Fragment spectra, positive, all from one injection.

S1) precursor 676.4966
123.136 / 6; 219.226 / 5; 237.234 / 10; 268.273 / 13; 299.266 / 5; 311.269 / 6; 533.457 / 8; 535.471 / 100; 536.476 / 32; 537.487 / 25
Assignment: The ion is C36H71NO8P+. Class: Glycerophospholipids. Observed at 8.4 min.
Annotated peaks: 535.471 C34H63O4+

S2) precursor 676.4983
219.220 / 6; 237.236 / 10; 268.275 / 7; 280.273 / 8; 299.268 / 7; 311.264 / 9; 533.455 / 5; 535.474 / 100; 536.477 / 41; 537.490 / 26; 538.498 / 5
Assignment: The ion is C36H71NO8P+. Observed at 8.5 min.
Annotated peaks: 535.474 C34H63O4+; 537.490 C34H65O4+

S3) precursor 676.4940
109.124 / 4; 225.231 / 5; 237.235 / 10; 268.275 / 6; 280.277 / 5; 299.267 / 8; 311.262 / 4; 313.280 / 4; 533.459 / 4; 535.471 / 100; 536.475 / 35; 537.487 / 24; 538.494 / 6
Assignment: The ion is C36H71NO8P+. Observed at 9.0 min.
Annotated peaks: 533.459 C34H61O4+; 535.471 C34H63O4+

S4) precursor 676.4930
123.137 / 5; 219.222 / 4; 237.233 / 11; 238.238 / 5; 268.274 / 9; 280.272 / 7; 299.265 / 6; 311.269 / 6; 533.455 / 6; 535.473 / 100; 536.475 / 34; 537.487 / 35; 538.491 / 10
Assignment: The ion is C36H71NO8P+. Observed at 9.1 min.
Annotated peaks: 535.473 C34H63O4+

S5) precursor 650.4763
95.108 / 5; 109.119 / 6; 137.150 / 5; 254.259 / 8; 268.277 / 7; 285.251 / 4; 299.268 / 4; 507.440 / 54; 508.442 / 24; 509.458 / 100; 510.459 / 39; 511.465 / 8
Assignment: Likely formula C34H68NO8P ([M+H]+, ion C34H69NO8P+). Observed at 9.4 min.
Annotated peaks: 509.458 C32H61O4+

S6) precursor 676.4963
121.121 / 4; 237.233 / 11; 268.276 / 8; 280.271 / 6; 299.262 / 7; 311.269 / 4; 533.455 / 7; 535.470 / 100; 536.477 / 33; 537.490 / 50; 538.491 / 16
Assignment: The ion is C36H71NO8P+. Observed at 9.6 min.
Annotated peaks: 299.262 C18H35O3+; 537.490 C34H65O4+

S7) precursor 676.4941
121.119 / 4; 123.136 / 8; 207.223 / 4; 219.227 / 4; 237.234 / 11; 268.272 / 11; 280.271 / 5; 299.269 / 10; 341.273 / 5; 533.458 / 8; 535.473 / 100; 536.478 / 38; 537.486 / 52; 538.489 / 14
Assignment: Likely formula C36H70NO8P ([M+H]+, ion C36H71NO8P+). Observed at 9.7 min.
Annotated peaks: 533.458 C34H61O4+; 535.473 C34H63O4+

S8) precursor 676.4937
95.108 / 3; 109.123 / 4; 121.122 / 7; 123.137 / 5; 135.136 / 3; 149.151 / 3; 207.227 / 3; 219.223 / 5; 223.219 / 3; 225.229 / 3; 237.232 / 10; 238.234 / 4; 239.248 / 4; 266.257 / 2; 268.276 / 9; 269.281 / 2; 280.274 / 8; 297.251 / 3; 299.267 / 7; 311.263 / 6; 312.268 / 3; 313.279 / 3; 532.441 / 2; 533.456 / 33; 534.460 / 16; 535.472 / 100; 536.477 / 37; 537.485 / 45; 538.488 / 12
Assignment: The ion is C36H71NO8P+. Observed at 10.1 min.
Annotated peaks: 535.472 C34H63O4+

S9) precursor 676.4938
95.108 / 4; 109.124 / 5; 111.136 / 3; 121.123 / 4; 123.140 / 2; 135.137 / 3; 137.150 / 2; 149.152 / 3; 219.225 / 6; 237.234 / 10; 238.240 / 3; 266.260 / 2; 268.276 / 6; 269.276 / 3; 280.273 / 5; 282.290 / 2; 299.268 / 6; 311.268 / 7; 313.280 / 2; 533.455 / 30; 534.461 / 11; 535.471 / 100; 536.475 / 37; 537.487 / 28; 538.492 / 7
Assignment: The ion is C36H71NO8P+. Class: Glycerophospholipids. Observed at 10.2 min.
Annotated peaks: 535.471 C34H63O4+

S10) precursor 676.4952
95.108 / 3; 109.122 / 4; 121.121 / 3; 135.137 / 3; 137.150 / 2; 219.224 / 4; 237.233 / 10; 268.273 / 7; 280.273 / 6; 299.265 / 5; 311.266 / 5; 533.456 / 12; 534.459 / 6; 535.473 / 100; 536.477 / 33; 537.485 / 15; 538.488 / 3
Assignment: The ion is C36H71NO8P+. Class: Glycerophospholipids. Observed at 10.4 min.
Annotated peaks: 535.473 C34H63O4+

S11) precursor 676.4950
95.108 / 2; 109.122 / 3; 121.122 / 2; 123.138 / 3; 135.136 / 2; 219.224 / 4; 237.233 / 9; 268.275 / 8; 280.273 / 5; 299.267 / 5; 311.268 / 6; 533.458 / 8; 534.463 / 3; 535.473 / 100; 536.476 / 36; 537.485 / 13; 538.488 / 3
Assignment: The ion is C36H71NO8P+. Observed at 10.5 min.
Annotated peaks: 533.458 C34H61O4+; 535.473 C34H63O4+

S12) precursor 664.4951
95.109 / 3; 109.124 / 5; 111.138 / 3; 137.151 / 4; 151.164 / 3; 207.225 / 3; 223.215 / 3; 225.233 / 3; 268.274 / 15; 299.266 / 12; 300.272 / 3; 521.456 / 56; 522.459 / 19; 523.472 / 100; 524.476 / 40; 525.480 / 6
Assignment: Likely formula C35H70NO8P ([M+H]+, ion C35H71NO8P+). Class: Glycerophospholipids. Observed at 10.6 min.
Annotated peaks: 523.472 C33H63O4+

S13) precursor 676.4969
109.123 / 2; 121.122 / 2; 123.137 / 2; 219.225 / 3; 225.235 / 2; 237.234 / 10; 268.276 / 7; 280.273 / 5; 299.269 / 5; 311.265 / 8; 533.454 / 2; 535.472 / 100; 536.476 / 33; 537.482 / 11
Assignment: The ion is C36H71NO8P+. Observed at 11.0 min.
Annotated peaks: 535.472 C34H63O4+

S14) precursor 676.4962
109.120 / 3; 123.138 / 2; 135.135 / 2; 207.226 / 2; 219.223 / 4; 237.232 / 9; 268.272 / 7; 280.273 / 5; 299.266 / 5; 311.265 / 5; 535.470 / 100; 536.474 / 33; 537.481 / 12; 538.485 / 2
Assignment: The ion is C36H71NO8P+. Class: Glycerophospholipids. Observed at 13.1 min.

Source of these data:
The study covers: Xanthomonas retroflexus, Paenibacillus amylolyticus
Acquired on: microTOF LC
Preparation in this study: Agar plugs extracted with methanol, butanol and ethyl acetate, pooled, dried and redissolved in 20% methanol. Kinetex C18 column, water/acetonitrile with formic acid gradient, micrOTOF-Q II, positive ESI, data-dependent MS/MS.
Time: 48 h
Extract: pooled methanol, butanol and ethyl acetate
Medium: 50% tryptic soy agar
Data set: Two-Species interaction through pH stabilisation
